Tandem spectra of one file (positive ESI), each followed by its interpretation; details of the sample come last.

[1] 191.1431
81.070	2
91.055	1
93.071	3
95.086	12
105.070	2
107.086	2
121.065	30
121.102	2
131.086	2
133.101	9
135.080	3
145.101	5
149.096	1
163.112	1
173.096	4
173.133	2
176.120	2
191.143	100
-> Ion formula C13H19O+; adduct and structure open. Retention time: 9.1 min.
Peak assignments: 81.070 C6H9+; 91.055 C7H7+; 93.071 C7H9+ (C6H10O lost); 95.086 C7H11+ (C6H8O lost); 105.070 C8H9+ (C5H10O lost); 107.086 C8H11+ (C5H8O lost); 121.065 C8H9O+ (C5H10 lost); 131.086 C10H11+ (C3H8O lost); 135.080 C9H11O+ (C4H8 lost); 149.096 C10H13O+ (C3H6 lost); 163.112 C11H15O+ (C2H4 lost); 173.133 C13H17+ (H2O lost); 191.143 precursor

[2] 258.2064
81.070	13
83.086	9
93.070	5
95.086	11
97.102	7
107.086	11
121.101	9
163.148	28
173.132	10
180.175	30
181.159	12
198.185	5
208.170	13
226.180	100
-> Ion C14H28NO3+, likely [M+H]+ of C14H27NO3; structure open. Retention time: 9.1 min.
Peak assignments: 81.070 C6H9+; 83.086 C6H11+; 93.070 C7H9+; 95.086 C7H11+; 97.102 C7H13+; 107.086 C8H11+; 163.148 C12H19+ (C2H9NO3 lost); 173.132 C13H17+ (CH11NO3 lost); 180.175 C12H22N+ (C2H6O3 lost); 181.159 C12H21O+ (C2H7NO2 lost); 198.185 C12H24NO+ (C2H4O2 lost); 208.170 C13H22NO+ (CH6O2 lost); 226.180 C13H24NO2+ (CH4O lost)
Chance of each structure for C14H27NO3 [M+H]+: COC(=O)CCCCCCCCCCCC(N)=O (in silico), p=0.09; 14-amino-14-oxotetradecanoic acid, NC(=O)CCCCCCCCCCCCC(=O)O (in silico), p=0.03; something else, p=0.88

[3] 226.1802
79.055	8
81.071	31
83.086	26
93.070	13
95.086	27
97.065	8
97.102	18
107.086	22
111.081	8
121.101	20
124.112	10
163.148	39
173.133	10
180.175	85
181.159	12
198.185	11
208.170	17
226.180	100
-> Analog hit: Brassylic acid | O=C(O)CCCCCCCCCCCC(=O)O | [M+H-H2O]+ | delta -0.9840 | +HN -O. Ion formula C13H24NO2+. Most simply O replaced by NH (such as acid to amide), position undetermined. Treat the relationship as a lead only. Possibly an in-source product of scan 2. Retention time: 9.1 min.
Peak assignments: 79.055 C6H7+; 81.071 C6H9+; 83.086 C6H11+; 93.070 C7H9+; 95.086 C7H11+; 97.065 C6H9O+; 97.102 C7H13+; 107.086 C8H11+; 111.081 C7H11O+; 124.112 C8H14N+; 163.148 C12H19+ (CH5NO2 lost); 173.133 C13H17+ (2 H2O + NH3 lost); 180.175 C12H22N+ (CH2O2 lost); 181.159 C12H21O+ (CH3NO lost); 208.170 C13H22NO+ (H2O lost); 226.180 precursor

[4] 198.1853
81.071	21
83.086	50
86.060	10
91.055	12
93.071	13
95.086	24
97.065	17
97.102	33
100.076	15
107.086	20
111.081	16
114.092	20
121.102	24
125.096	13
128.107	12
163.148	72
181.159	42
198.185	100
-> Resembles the [M+H-H2O]+ spectrum of 3-hydroxylauric acid (CCCCCCCCCC(O)CC(=O)O, m/z 199.1693); the precursor differs by +HN -O. That gives C12H24NO+. Likely change: O replaced by NH (such as acid to amide). Treat the relationship as a lead only. Retention time: 9.1 min.
Peak assignments: 81.071 C6H9+; 83.086 C6H11+; 86.060 C4H8NO+; 93.071 C7H9+; 95.086 C7H11+; 97.065 C6H9O+; 97.102 C7H13+; 100.076 C5H10NO+ (C7H14 lost); 107.086 C8H11+ (C4H13NO lost); 111.081 C7H11O+ (C5H13N lost); 114.092 C6H12NO+ (C6H12 lost); 125.096 C8H13O+ (C4H11N lost); 128.107 C7H14NO+ (C5H10 lost); 163.148 C12H19+ (H2O + NH3 lost); 181.159 C12H21O+ (NH3 lost); 198.185 precursor

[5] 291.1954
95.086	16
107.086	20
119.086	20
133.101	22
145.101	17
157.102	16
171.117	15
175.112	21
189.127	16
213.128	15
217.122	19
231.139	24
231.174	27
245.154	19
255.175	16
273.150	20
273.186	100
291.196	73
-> Ion C18H27O3+, likely [M+H]+ of C18H26O3; structure open. Retention time: 9.1 min.
Peak assignments: 95.086 C7H11+; 107.086 C8H11+; 119.086 C9H11+; 157.102 C12H13+; 171.117 C13H15+; 175.112 C12H15O+; 189.127 C13H17O+; 213.128 C15H17O+ (C3H10O2 lost); 217.122 C14H17O2+ (C4H10O lost); 231.139 C15H19O2+ (C3H8O lost); 245.154 C16H21O2+ (C2H6O lost); 255.175 C18H23O+ (2 H2O lost); 273.186 C18H25O2+ (H2O lost); 291.196 precursor

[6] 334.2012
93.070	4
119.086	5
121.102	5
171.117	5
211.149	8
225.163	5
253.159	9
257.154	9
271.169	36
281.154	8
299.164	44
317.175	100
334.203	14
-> Ion C19H28NO4+, likely [M+NH4]+ of C19H24O4; structure open. Retention time: 9.1 min.
Peak assignments: 93.070 C7H9+; 119.086 C9H11+; 171.117 C13H15+; 211.149 C16H19+; 253.159 C18H21O+ (CH7NO3 lost); 257.154 C17H21O2+ (C2H7NO2 lost); 271.169 C18H23O2+ (CH5NO2 lost); 281.154 C19H21O2+ (2 H2O + NH3 lost); 299.164 C19H23O3+ (H2O + NH3 lost); 317.175 C19H25O4+ (NH3 lost); 334.203 precursor

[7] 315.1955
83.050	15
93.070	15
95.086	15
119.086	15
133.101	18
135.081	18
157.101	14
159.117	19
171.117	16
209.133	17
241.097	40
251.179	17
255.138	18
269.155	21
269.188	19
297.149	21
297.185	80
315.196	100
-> Ion formula C20H27O3+; adduct and structure open. Retention time: 9.1 min.
Peak assignments: 83.050 C5H7O+; 93.070 C7H9+; 95.086 C7H11+; 119.086 C9H11+; 135.081 C9H11O+; 157.101 C12H13+; 159.117 C12H15+; 171.117 C13H15+; 209.133 C16H17+; 255.138 C17H19O2+ (C3H8O lost); 269.155 C18H21O2+ (C2H6O lost); 297.185 C20H25O2+ (H2O lost); 315.196 precursor

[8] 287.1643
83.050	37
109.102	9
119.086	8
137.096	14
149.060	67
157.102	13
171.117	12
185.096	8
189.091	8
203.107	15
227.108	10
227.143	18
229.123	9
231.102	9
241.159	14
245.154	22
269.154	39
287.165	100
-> Ion formula C18H23O3+; adduct and structure open. Retention time: 9.2 min.
Peak assignments: 83.050 C5H7O+; 109.102 C8H13+; 119.086 C9H11+; 137.096 C9H13O+; 149.060 C9H9O2+; 157.102 C12H13+; 171.117 C13H15+; 185.096 C13H13O+; 189.091 C12H13O2+ (C6H10O lost); 203.107 C13H15O2+ (C5H8O lost); 227.108 C15H15O2+ (C3H8O lost); 227.143 C16H19O+ (C2H4O2 lost); 229.123 C15H17O2+ (C3H6O lost); 231.102 C14H15O3+ (C4H8 lost); 241.159 C17H21O+ (CH2O2 lost); 245.154 C16H21O2+ (C2H2O lost); 269.154 C18H21O2+ (H2O lost); 287.165 precursor

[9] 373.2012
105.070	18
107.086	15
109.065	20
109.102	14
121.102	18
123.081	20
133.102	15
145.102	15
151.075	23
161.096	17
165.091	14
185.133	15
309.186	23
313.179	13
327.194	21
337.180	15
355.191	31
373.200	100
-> Ion formula C22H29O5+; adduct and structure open. Retention time: 9.2 min.
Peak assignments: 105.070 C8H9+; 107.086 C8H11+; 109.065 C7H9O+; 109.102 C8H13+; 123.081 C8H11O+; 151.075 C9H11O2+; 161.096 C11H13O+; 165.091 C10H13O2+; 185.133 C14H17+; 309.186 C21H25O2+ (CH2O2 + H2O lost); 337.180 C22H25O3+ (2 H2O lost); 355.191 C22H27O4+ (H2O lost); 373.200 precursor

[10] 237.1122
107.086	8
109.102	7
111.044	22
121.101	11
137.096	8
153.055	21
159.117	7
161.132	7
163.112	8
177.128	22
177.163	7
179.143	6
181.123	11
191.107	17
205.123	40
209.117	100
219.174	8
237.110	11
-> Ion formula C13H17O4+; adduct and structure open. Retention time: 9.2 min.
Peak assignments: 107.086 C8H11+; 109.102 C8H13+; 111.044 C6H7O2+; 137.096 C9H13O+; 153.055 C8H9O3+ (C5H8O lost); 159.117 C12H15+ (CH2O4 lost); 163.112 C11H15O+ (C2H2O3 lost); 181.123 C11H17O2+ (C2O2 lost); 191.107 C12H15O2+ (CH2O2 lost); 209.117 C12H17O3+ (CO lost); 237.110 precursor

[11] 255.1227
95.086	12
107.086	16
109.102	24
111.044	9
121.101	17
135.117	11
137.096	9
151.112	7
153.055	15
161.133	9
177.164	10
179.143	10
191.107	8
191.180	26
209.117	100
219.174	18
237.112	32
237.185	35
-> Ion C13H19O5+, likely [M+H]+ of C13H18O5; structure open. Retention time: 9.2 min.
Peak assignments: 95.086 C7H11+; 107.086 C8H11+; 109.102 C8H13+; 111.044 C6H7O2+; 135.117 C10H15+; 137.096 C9H13O+; 151.112 C10H15O+; 153.055 C8H9O3+; 191.107 C12H15O2+ (CH2O2 + H2O lost); 209.117 C12H17O3+ (CH2O2 lost); 237.112 C13H17O4+ (H2O lost)

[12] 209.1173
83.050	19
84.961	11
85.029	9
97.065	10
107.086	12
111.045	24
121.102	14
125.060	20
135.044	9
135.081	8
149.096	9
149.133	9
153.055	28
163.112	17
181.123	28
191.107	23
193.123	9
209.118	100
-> Ion formula C12H17O3+; adduct and structure open. Co-elutes with scan 10, which gives this ion as a fragment: possibly formed in the source. Retention time: 9.2 min.
Peak assignments: 83.050 C5H7O+; 85.029 C4H5O2+; 97.065 C6H9O+; 107.086 C8H11+; 111.045 C6H7O2+ (C6H10O lost); 125.060 C7H9O2+ (C5H8O lost); 135.044 C8H7O2+ (C4H10O lost); 135.081 C9H11O+ (C3H6O2 lost); 149.096 C10H13O+ (C2H4O2 lost); 153.055 C8H9O3+ (C4H8 lost); 163.112 C11H15O+ (CH2O2 lost); 181.123 C11H17O2+ (CO lost); 191.107 C12H15O2+ (H2O lost); 209.118 precursor

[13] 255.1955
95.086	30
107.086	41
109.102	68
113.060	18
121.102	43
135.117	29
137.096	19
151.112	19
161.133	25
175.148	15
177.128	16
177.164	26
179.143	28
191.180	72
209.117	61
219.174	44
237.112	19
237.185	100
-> Ion formula C15H27O3+; adduct and structure open. Retention time: 9.2 min.
Peak assignments: 95.086 C7H11+; 107.086 C8H11+; 109.102 C8H13+; 113.060 C6H9O2+; 135.117 C10H15+; 137.096 C9H13O+; 151.112 C10H15O+; 161.133 C12H17+ (C3H10O3 lost); 175.148 C13H19+ (C2H8O3 lost); 177.128 C12H17O+ (C3H10O2 lost); 177.164 C13H21+ (C2H6O3 lost); 179.143 C12H19O+ (C3H8O2 lost); 191.180 C14H23+ (CH2O2 + H2O lost); 219.174 C15H23O+ (2 H2O lost); 237.185 C15H25O2+ (H2O lost)

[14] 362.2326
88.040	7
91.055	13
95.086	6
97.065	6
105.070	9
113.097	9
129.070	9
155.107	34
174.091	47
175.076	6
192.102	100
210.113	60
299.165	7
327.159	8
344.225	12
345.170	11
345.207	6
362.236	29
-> Ion formula C21H32NO4+; adduct and structure open. Retention time: 9.3 min.
Peak assignments: 88.040 C3H6NO2+; 91.055 C7H7+; 95.086 C7H11+; 97.065 C6H9O+; 105.070 C8H9+; 113.097 C7H13O+; 129.070 C10H9+; 155.107 C9H15O2+; 174.091 C11H12NO+; 175.076 C11H11O2+; 192.102 C11H14NO2+; 210.113 C11H16NO3+; 299.165 C19H23O3+ (C2H9NO lost); 345.207 C21H29O4+ (NH3 lost); 362.236 precursor

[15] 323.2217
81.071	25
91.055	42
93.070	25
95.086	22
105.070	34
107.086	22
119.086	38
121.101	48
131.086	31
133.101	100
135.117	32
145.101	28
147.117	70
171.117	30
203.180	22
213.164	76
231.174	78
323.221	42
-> Ion formula C19H31O4+; adduct and structure open. Retention time: 9.3 min.
Peak assignments: 81.071 C6H9+; 91.055 C7H7+; 93.070 C7H9+; 95.086 C7H11+; 105.070 C8H9+; 107.086 C8H11+; 119.086 C9H11+; 131.086 C10H11+; 135.117 C10H15+; 147.117 C11H15+; 171.117 C13H15+; 203.180 C15H23+; 213.164 C16H21+; 231.174 C16H23O+ (C3H8O3 lost); 323.221 precursor

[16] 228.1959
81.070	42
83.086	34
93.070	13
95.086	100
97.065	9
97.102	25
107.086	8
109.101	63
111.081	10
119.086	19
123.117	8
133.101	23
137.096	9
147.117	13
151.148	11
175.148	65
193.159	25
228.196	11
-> Ion formula C13H26NO2+; adduct and structure open. Retention time: 9.4 min.
Peak assignments: 81.070 C6H9+; 83.086 C6H11+; 93.070 C7H9+; 95.086 C7H11+; 97.065 C6H9O+; 97.102 C7H13+; 107.086 C8H11+; 109.101 C8H13+; 111.081 C7H11O+; 119.086 C9H11+; 123.117 C9H15+; 147.117 C11H15+ (C2H11NO2 lost); 151.148 C11H19+ (C2H7NO2 lost); 175.148 C13H19+ (2 H2O + NH3 lost); 193.159 C13H21O+ (H2O + NH3 lost); 228.196 precursor

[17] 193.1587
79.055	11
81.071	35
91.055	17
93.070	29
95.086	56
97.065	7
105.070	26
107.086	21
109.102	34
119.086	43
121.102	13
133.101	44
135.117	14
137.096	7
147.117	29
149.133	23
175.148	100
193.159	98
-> Ion formula C13H21O+; adduct and structure open. Possibly formed in the source. Retention time: 9.4 min.
Peak assignments: 79.055 C6H7+; 81.071 C6H9+; 91.055 C7H7+; 93.070 C7H9+; 95.086 C7H11+ (C6H10O lost); 97.065 C6H9O+ (C7H12 lost); 105.070 C8H9+ (C5H12O lost); 107.086 C8H11+ (C5H10O lost); 109.102 C8H13+ (C5H8O lost); 119.086 C9H11+ (C4H10O lost); 135.117 C10H15+ (C3H6O lost); 137.096 C9H13O+ (C4H8 lost); 147.117 C11H15+ (C2H6O lost); 149.133 C11H17+ (C2H4O lost); 175.148 C13H19+ (H2O lost); 193.159 precursor

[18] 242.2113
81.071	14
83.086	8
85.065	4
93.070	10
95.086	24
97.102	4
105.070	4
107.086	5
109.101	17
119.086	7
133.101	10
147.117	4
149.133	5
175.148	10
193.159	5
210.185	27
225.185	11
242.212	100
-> Ion formula C14H28NO2+; adduct and structure open. Retention time: 9.4 min.
Peak assignments: 81.071 C6H9+; 83.086 C6H11+; 85.065 C5H9O+; 93.070 C7H9+; 95.086 C7H11+; 97.102 C7H13+; 105.070 C8H9+; 107.086 C8H11+; 109.101 C8H13+; 119.086 C9H11+; 147.117 C11H15+ (C3H13NO2 lost); 149.133 C11H17+ (C3H11NO2 lost); 175.148 C13H19+ (CH9NO2 lost); 193.159 C13H21O+ (CH7NO lost); 210.185 C13H24NO+ (CH4O lost); 225.185 C14H25O2+ (NH3 lost); 242.212 precursor

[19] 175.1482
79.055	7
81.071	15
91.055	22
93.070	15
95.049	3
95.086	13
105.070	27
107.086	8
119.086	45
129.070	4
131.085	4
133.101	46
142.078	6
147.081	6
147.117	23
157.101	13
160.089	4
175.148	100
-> Ion formula C13H19+; adduct and structure open. Retention time: 9.4 min.
Peak assignments: 79.055 C6H7+ (C7H12 lost); 81.071 C6H9+ (C7H10 lost); 91.055 C7H7+ (C6H12 lost); 93.070 C7H9+ (C6H10 lost); 95.086 C7H11+ (C6H8 lost); 105.070 C8H9+ (C5H10 lost); 107.086 C8H11+ (C5H8 lost); 119.086 C9H11+ (C4H8 lost); 131.085 C10H11+ (C3H8 lost); 147.117 C11H15+ (C2H4 lost); 175.148 precursor
Chance of each structure for C13H20O [M+H-H2O]+: 2,5,5-trimethyl-1,3,6,7-tetrahydronaphthalen-2-ol, CC1(O)CC=C2C(=CCCC2(C)C)C1, p=0.12; CC1=CC2=CC(O)CC(C)(C)C2CC1 (in silico), p=0.03; something else, p=0.85

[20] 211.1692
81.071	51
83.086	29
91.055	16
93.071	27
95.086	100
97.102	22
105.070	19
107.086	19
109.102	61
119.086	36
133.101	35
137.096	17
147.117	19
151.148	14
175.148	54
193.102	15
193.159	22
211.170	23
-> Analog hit: 3-hydroxylauric acid | CCCCCCCCCC(O)CC(=O)O | [M+H-H2O]+ | delta +12.0000 | +C. That gives C13H23O2+. The formula is firmer than the structure. Retention time: 9.4 min.
Peak assignments: 81.071 C6H9+; 83.086 C6H11+; 91.055 C7H7+; 93.071 C7H9+; 95.086 C7H11+; 97.102 C7H13+; 105.070 C8H9+; 107.086 C8H11+; 109.102 C8H13+; 137.096 C9H13O+ (C4H10O lost); 147.117 C11H15+ (C2H8O2 lost); 151.148 C11H19+ (C2H4O2 lost); 175.148 C13H19+ (2 H2O lost); 193.159 C13H21O+ (H2O lost); 211.170 precursor

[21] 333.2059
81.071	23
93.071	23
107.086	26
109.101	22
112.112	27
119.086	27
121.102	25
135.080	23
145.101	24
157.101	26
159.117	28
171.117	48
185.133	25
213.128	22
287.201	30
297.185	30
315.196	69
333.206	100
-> Ion formula C20H29O4+; adduct and structure open. Retention time: 9.4 min.
Peak assignments: 81.071 C6H9+; 93.071 C7H9+; 107.086 C8H11+; 109.101 C8H13+; 119.086 C9H11+; 135.080 C9H11O+; 157.101 C12H13+; 159.117 C12H15+; 171.117 C13H15+; 185.133 C14H17+; 213.128 C15H17O+; 287.201 C19H27O2+ (CH2O2 lost); 297.185 C20H25O2+ (2 H2O lost); 315.196 C20H27O3+ (H2O lost); 333.206 precursor

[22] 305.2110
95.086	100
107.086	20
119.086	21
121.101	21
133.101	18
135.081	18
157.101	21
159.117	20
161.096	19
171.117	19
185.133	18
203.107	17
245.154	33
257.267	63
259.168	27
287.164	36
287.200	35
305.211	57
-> Ion formula C19H29O3+; adduct and structure open. Retention time: 9.4 min.
Peak assignments: 95.086 C7H11+; 107.086 C8H11+; 119.086 C9H11+; 135.081 C9H11O+; 157.101 C12H13+; 159.117 C12H15+; 161.096 C11H13O+; 171.117 C13H15+; 185.133 C14H17+; 203.107 C13H15O2+; 245.154 C16H21O2+ (C3H8O lost); 305.211 precursor

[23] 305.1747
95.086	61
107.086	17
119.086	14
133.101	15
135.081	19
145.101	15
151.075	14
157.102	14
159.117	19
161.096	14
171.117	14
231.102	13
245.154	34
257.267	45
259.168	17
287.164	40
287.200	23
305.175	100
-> Ion formula C18H25O4+; adduct and structure open. Retention time: 9.4 min.
Peak assignments: 95.086 C7H11+; 107.086 C8H11+; 119.086 C9H11+; 135.081 C9H11O+; 151.075 C9H11O2+; 157.102 C12H13+; 159.117 C12H15+; 161.096 C11H13O+; 171.117 C13H15+; 231.102 C14H15O3+ (C4H10O lost); 245.154 C16H21O2+ (C2H4O2 lost); 287.164 C18H23O3+ (H2O lost); 305.175 precursor

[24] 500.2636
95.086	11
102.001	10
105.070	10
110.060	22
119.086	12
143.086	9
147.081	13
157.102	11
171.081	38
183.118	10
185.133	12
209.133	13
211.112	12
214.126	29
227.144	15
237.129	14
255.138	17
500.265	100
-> Ion formula C28H38NO7+; adduct and structure open. Retention time: 9.4 min.
Peak assignments: 95.086 C7H11+; 105.070 C8H9+; 119.086 C9H11+; 143.086 C11H11+; 147.081 C10H11O+; 157.102 C12H13+; 171.081 C12H11O+; 183.118 C14H15+; 185.133 C14H17+; 209.133 C16H17+; 211.112 C15H15O+; 227.144 C16H19O+; 237.129 C17H17O+; 255.138 C17H19O2+; 500.265 precursor

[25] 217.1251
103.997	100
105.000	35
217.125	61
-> Not annotated. Retention time: 9.4 min.

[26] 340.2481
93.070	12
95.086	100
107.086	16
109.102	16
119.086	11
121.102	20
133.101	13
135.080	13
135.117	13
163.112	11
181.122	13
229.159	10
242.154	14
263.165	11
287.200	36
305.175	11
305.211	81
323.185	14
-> Ion C19H34NO4+, likely [M+NH4]+ of C19H30O4; structure open. Retention time: 9.4 min.
Peak assignments: 93.070 C7H9+; 95.086 C7H11+; 107.086 C8H11+; 109.102 C8H13+; 119.086 C9H11+; 135.080 C9H11O+; 135.117 C10H15+; 163.112 C11H15O+; 181.122 C11H17O2+; 229.159 C16H21O+; 263.165 C16H23O3+ (C3H11NO lost)

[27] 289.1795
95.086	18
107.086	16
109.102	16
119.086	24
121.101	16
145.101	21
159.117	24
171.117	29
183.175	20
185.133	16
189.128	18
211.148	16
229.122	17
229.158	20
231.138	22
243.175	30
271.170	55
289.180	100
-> Ion formula C18H25O3+; adduct and structure open. Retention time: 9.4 min.
Peak assignments: 95.086 C7H11+; 107.086 C8H11+; 109.102 C8H13+; 119.086 C9H11+; 159.117 C12H15+; 171.117 C13H15+; 185.133 C14H17+; 189.128 C13H17O+; 211.148 C16H19+ (C2H6O3 lost); 229.122 C15H17O2+ (C3H8O lost); 243.175 C17H23O+ (CH2O2 lost); 271.170 C18H23O2+ (H2O lost); 289.180 precursor
Chance of each structure for C18H24O3 [M+H]+: CC(=O)C=CC=C(C)C=CC1=C(C)C(=O)C(O)CC1(C)C, p=0.15; something else, p=0.85

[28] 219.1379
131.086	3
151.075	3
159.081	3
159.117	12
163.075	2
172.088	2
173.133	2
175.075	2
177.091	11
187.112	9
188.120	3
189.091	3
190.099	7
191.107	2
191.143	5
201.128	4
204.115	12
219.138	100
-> Ion formula C14H19O2+; adduct and structure open. Retention time: 9.5 min.
Peak assignments: 131.086 C10H11+ (C4H8O2 lost); 151.075 C9H11O2+ (C5H8 lost); 159.081 C11H11O+ (C3H8O lost); 159.117 C12H15+ (C2H4O2 lost); 163.075 C10H11O2+ (C4H8 lost); 172.088 C12H12O+•; 173.133 C13H17+ (CH2O2 lost); 175.075 C11H11O2+ (C3H8 lost); 177.091 C11H13O2+ (C3H6 lost); 187.112 C13H15O+ (CH4O lost); 188.120 C13H16O+•; 189.091 C12H13O2+ (C2H6 lost); 190.099 C12H14O2+•; 191.107 C12H15O2+ (C2H4 lost); 191.143 C13H19O+ (CO lost); 201.128 C14H17O+ (H2O lost); 204.115 C13H16O2+•; 219.138 precursor

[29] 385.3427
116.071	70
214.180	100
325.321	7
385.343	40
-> Ion C22H45N2O3+, likely [M+H]+ of C22H44N2O3; structure open. Likely class: Organonitrogen compounds. Retention time: 9.5 min.
Peak assignments: 116.071 C5H10NO2+; 214.180 C12H24NO2+; 385.343 precursor

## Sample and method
Source given for the study: environmental samples
MS platform: Q Exactive
Extract: solid-phase extraction, PPL cartridge
Setting: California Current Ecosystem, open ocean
Material: seawater dissolved organic matter
Study: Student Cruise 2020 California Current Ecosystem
Keywords: DOM, Ocean, CCE
